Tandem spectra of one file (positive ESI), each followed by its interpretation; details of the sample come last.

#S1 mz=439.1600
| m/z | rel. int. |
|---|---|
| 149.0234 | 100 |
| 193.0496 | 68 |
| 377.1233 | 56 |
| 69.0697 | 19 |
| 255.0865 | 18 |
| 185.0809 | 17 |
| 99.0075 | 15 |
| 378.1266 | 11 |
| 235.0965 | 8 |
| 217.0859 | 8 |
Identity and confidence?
Fragments: 377.1233 C19H21O8+, 255.0865 C12H15O6+, 193.0496 C10H9O4+, 185.0809 C9H13O4+, 149.0234 C8H5O3+, 69.0697 C5H9+. Ion C21H27O10+, likely [M+H]+ of C21H26O10; structure open. It comes off at 13.1 min.

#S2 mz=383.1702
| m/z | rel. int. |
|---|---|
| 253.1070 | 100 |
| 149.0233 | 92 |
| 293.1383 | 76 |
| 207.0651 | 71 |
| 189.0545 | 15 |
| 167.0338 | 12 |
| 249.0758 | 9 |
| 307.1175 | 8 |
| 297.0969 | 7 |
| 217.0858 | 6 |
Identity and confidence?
Fragment formulas: 253.1070 C13H17O5+, 149.0233 C8H5O3+. Ion C19H27O8+, likely [M+H]+ of C19H26O8; structure open. Class: Benzene and substituted derivatives. It comes off at 13.1 min.

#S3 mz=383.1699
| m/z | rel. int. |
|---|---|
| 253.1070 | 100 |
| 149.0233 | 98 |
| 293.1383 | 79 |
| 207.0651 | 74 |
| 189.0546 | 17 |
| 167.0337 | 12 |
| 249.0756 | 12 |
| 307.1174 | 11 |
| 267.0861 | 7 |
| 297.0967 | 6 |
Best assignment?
Ion C19H27O8+, likely [M+H]+ of C19H26O8; structure open. Class: Benzene and substituted derivatives. It comes off at 13.1 min.

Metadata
Source given for the study: environmental samples
Acquired on: Q Exactive
Preparation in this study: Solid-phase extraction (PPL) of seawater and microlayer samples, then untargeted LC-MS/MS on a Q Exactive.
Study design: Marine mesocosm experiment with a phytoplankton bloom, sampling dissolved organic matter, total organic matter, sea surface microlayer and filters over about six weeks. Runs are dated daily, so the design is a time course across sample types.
Setting: seaspray mesocosm
Material: filter
Extract: solid-phase extraction (PPL)
Dataset: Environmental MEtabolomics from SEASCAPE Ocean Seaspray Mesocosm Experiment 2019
